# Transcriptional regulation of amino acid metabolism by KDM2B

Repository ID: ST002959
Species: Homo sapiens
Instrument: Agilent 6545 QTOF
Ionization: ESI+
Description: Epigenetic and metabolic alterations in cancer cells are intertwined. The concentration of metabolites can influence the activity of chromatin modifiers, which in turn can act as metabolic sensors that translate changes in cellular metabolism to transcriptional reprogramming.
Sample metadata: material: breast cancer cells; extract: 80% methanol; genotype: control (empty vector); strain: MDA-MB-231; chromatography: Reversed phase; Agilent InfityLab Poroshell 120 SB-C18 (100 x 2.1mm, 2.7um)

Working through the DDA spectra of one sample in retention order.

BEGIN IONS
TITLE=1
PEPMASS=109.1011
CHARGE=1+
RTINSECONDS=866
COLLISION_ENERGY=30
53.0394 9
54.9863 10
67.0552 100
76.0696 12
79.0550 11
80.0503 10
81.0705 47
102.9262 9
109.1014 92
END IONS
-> Peaks explained: 81.0705 C6H9+, 79.0550 C6H7+, 67.0552 C5H7+, 53.0394 C4H5+. The ion is C8H13+. Estimated probability 1.00.

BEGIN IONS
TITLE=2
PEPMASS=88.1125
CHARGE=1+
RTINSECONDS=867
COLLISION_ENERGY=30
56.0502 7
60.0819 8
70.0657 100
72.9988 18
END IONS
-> Not annotated.

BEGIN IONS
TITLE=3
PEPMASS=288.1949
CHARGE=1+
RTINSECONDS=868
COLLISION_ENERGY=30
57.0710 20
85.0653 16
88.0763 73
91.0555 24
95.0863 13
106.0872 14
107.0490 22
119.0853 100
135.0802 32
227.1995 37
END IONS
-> Fragments: 135.0802 C9H11O+, 119.0853 C9H11+. The ion is C18H26NO2+. Estimated probability 1.00.

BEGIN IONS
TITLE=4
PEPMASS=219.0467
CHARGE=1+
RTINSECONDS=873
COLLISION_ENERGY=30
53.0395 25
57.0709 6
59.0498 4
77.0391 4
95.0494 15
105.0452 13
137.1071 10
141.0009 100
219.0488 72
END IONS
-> Fragment formulas: 141.0009 C6H5O2S+, 95.0494 C6H7O+, 53.0395 C4H5+. C12H10O2S, seen as [M+H]+; assigned to Diphenylsulfone, O=S(=O)(c1ccccc1)c1ccccc1. Class: Benzene and substituted derivatives. Estimated probability 0.92.
Chance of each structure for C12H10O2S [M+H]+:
92% Diphenylsulfone, O=S(=O)(c1ccccc1)c1ccccc1
8% something else

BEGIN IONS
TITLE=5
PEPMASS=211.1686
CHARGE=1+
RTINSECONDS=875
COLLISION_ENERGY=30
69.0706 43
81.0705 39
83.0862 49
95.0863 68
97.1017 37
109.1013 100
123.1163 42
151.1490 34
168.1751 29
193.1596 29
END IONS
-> Fragment formulas: 109.1013 C8H13+, 95.0863 C7H11+, 83.0862 C6H11+, 69.0706 C5H9+. The ion is C13H23O2+. Estimated probability 0.98.

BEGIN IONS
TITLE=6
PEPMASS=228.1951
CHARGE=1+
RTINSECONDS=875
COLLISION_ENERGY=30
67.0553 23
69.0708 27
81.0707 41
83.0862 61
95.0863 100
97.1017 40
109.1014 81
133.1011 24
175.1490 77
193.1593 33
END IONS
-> The ion is C13H26NO2+. Estimated probability 1.00.

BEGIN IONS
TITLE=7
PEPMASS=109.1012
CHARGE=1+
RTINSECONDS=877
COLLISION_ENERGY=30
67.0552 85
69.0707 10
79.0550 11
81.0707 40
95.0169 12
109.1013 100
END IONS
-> Fragments: 81.0707 C6H9+, 79.0550 C6H7+, 69.0707 C5H9+, 67.0552 C5H7+. The ion is C8H13+. Estimated probability 0.95.

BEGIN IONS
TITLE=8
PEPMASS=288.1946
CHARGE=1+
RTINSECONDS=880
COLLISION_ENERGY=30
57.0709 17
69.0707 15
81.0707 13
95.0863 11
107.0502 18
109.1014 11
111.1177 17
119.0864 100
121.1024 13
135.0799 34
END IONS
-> C18H26NO2+; most likely C18H22O2 as [M+NH4]+. No structure assigned. Estimated probability 0.95.
Chance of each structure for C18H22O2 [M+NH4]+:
16% Dicumyl peroxide, CC(C)(OOC(C)(C)c1ccccc1)c1ccccc1
84% something else

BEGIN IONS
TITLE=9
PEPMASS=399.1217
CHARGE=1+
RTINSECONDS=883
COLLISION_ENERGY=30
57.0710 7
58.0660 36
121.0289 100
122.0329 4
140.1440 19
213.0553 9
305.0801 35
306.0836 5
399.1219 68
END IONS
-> Unassigned.

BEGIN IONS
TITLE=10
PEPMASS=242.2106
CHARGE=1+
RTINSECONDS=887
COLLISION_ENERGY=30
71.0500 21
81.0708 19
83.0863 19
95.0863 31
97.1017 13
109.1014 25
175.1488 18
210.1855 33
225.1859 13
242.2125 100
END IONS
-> The ion is C14H28NO2+. Estimated probability 1.00.

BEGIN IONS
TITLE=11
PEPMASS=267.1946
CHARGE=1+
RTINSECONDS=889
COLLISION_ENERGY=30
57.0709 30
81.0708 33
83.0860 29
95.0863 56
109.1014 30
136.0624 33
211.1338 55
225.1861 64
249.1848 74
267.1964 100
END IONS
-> Main product ions: 249.1848 C16H25O2+, 225.1861 C14H25O2+, 211.1338 C12H19O3+, 109.1014 C8H13+, 95.0863 C7H11+, 81.0708 C6H9+. The ion is C16H27O3+. Estimated probability 0.99.

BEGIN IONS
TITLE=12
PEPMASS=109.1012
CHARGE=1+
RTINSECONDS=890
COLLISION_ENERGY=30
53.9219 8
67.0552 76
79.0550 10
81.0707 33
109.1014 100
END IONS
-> Peaks explained: 81.0707 C6H9+, 67.0552 C5H7+. The ion is C8H13+. Estimated probability 1.00.

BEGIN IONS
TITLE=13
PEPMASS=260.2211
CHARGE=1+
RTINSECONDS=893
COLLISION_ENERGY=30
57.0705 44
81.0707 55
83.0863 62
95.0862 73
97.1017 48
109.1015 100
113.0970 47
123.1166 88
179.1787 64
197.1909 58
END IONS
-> Peaks explained: 123.1166 C9H15+, 109.1015 C8H13+, 95.0862 C7H11+. C14H30NO3+; most likely C14H26O3 as [M+NH4]+. No structure assigned. Estimated probability 0.98.

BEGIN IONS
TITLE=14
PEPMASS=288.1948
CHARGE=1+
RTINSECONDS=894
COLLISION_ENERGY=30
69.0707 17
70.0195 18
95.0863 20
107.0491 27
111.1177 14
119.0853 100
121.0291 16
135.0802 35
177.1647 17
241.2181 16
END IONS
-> Fragments: 177.1647 C13H21+, 135.0802 C9H11O+, 119.0853 C9H11+, 107.0491 C7H7O+, 95.0863 C7H11+, 69.0707 C5H9+. C18H26NO2+; most likely C18H22O2 as [M+NH4]+. No structure assigned. Estimated probability 0.92.
Chance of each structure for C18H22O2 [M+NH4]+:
15% Dicumyl peroxide, CC(C)(OOC(C)(C)c1ccccc1)c1ccccc1
85% something else

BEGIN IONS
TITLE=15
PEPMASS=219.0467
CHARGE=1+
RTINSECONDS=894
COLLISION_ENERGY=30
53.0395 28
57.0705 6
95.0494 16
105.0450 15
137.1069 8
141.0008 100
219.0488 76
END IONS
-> Peaks explained: 141.0008 C6H5O2S+, 95.0494 C6H7O+, 53.0395 C4H5+. C12H10O2S, seen as [M+H]+; assigned to Diphenylsulfone, O=S(=O)(c1ccccc1)c1ccccc1. Class: Benzene and substituted derivatives. Estimated probability 0.91.
Chance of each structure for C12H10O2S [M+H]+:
91% Diphenylsulfone, O=S(=O)(c1ccccc1)c1ccccc1
9% something else

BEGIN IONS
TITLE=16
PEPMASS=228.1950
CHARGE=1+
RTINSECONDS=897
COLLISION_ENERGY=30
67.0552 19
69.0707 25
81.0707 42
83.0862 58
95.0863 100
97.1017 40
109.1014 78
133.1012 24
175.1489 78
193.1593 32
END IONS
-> Assigned ions: 175.1489 C13H19+, 109.1014 C8H13+, 95.0863 C7H11+. The ion is C13H26NO2+. Class: Fatty Acyls. Estimated probability 1.00.

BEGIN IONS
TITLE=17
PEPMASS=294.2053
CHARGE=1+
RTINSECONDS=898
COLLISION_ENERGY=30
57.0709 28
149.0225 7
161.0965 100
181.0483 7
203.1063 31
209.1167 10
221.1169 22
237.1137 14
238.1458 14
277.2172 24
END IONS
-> The ion is C17H28NO3+. This ion alone may not settle the call. Estimated probability 0.97.

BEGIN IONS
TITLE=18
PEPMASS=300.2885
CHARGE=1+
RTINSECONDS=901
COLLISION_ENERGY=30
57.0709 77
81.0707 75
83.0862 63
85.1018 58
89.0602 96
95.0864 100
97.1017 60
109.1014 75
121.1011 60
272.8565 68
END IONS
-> Fragments: 109.1014 C8H13+, 95.0864 C7H11+, 57.0709 C4H9+. The ion is C18H38NO2+. Estimated probability 0.99.

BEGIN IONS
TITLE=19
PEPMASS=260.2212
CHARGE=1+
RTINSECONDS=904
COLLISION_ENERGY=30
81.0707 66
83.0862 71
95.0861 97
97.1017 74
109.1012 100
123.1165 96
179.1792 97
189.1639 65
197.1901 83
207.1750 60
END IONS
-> Main product ions: 179.1792 C13H23+, 109.1012 C8H13+, 95.0861 C7H11+. The ion is C14H30NO3+. Estimated probability 1.00.

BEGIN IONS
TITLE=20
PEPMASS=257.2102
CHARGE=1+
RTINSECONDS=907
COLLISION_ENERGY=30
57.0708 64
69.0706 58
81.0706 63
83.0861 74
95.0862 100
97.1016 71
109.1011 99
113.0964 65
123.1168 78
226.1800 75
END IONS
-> Fragments: 123.1168 C9H15+, 113.0964 C7H13O+, 109.1011 C8H13+, 97.1016 C7H13+, 95.0862 C7H11+, 83.0861 C6H11+. C15H29O3+; most likely C15H28O3 as [M+H]+. No structure assigned. Estimated probability 0.93.

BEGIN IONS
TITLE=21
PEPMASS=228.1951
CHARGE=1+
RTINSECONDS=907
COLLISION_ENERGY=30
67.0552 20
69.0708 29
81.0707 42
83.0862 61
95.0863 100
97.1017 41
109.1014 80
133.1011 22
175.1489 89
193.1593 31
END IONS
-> The ion is C13H26NO2+. Class: Fatty Acyls. Estimated probability 1.00.

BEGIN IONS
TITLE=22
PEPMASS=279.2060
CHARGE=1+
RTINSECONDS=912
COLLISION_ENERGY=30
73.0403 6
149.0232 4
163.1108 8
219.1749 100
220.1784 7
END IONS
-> Fragments: 219.1749 C15H23O+, 73.0403 C2H5N2O+. C16H27N2O2+; most likely C16H26N2O2 as [M+H]+. No structure assigned. Estimated probability 0.98.
Chance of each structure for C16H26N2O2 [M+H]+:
30% (3,5-ditert-butyl-4-hydroxyphenyl)methylurea, CC(C)(C)c1cc(CNC(N)=O)cc(C(C)(C)C)c1O
9% CN(Cc1cc(C(C)(C)C)c(O)c(C(C)(C)C)c1)N=O (in silico)
61% something else

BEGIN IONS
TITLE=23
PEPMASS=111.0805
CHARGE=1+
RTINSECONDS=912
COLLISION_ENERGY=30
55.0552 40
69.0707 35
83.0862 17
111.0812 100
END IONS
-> Assigned ions: 83.0862 C6H11+, 69.0707 C5H9+, 55.0552 C4H7+. The ion is C7H11O+. Possibly formed in the source. Estimated probability 0.99.

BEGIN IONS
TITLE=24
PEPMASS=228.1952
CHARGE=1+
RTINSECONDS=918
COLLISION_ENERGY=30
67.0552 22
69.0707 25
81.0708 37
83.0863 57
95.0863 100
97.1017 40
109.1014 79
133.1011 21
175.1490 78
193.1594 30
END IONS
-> The ion is C13H26NO2+. Class: Fatty Acyls. Estimated probability 1.00.

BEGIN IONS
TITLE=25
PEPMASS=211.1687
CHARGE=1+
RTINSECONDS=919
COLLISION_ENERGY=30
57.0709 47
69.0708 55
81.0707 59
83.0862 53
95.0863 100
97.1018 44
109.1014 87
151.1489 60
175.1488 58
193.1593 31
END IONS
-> Assigned ions: 151.1489 C11H19+, 109.1014 C8H13+, 95.0863 C7H11+. The ion is C13H23O2+. Estimated probability 0.98.

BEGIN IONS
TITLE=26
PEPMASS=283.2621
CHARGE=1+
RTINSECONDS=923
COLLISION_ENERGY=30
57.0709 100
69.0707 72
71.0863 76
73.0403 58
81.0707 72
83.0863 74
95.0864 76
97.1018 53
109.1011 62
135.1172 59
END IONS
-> The ion is C18H35O2+. Estimated probability 1.00.

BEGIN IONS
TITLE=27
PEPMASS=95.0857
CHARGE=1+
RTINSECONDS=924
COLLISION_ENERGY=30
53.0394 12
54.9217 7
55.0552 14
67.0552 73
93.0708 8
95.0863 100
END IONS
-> Peaks explained: 67.0552 C5H7+, 55.0552 C4H7+. The ion is C7H11+. Estimated probability 1.00.

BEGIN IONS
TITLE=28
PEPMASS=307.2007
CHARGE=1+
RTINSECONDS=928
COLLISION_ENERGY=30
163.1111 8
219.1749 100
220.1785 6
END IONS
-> Level 4: C17H26N2O3 | [M+H]+.

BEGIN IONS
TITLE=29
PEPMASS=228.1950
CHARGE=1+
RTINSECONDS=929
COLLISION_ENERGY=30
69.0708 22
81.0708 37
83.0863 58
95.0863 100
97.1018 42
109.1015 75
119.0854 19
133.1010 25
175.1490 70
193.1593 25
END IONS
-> Main product ions: 175.1490 C13H19+, 109.1015 C8H13+, 97.1018 C7H13+, 95.0863 C7H11+, 83.0863 C6H11+, 81.0708 C6H9+. The ion is C13H26NO2+. Class: Fatty Acyls. Estimated probability 1.00.

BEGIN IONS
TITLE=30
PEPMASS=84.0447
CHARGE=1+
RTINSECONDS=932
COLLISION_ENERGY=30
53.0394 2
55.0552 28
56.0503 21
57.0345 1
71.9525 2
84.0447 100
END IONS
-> Not annotated.

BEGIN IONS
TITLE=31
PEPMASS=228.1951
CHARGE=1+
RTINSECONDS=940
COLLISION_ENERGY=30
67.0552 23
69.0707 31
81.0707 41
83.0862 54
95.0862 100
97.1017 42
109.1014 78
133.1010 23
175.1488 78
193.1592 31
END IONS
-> Fragment formulas: 175.1488 C13H19+, 95.0862 C7H11+. The ion is C13H26NO2+. Class: Fatty Acyls. Estimated probability 1.00.

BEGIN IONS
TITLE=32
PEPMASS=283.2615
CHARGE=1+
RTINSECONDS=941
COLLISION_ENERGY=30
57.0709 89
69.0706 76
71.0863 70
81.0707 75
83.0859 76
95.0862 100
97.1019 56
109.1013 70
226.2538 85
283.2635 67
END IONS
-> The ion is C18H35O2+. Class: Fatty Acyls. Estimated probability 1.00.

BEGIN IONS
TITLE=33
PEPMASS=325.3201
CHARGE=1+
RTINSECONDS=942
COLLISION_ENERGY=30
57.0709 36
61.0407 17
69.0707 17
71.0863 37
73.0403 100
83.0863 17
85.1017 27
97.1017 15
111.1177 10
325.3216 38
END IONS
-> The ion is C20H41N2O+. This ion alone may not settle the call. Estimated probability 0.92.

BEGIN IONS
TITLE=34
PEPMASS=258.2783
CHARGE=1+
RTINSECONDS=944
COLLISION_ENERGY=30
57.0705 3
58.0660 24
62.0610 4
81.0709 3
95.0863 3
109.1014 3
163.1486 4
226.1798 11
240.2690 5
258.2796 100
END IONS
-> Fragment formulas: 240.2690 C16H34N+, 62.0610 C2H8NO+, 58.0660 C3H8N+. The ion is C16H36NO+. Estimated probability 0.93.

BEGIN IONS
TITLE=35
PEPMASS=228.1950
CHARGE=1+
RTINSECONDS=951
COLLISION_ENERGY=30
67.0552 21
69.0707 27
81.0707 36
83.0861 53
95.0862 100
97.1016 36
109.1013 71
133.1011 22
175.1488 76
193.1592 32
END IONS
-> Fragment formulas: 175.1488 C13H19+, 95.0862 C7H11+. The ion is C13H26NO2+. Estimated probability 1.00.

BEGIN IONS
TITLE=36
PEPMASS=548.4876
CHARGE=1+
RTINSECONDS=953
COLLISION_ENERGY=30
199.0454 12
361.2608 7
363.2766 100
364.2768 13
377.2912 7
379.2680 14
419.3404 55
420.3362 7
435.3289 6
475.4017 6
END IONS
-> Unknown.

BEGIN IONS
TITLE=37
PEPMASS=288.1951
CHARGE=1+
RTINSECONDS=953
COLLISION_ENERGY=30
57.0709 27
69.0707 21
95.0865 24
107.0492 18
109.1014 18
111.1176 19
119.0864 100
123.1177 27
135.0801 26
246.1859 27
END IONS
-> Fragments: 246.1859 C16H24NO+, 119.0864 C9H11+, 57.0709 C4H9+. The ion is C18H26NO2+. Estimated probability 1.00.

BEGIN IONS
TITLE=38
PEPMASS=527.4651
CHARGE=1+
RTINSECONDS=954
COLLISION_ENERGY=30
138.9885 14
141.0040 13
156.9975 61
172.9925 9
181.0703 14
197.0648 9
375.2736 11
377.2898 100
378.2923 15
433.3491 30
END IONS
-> No annotation.
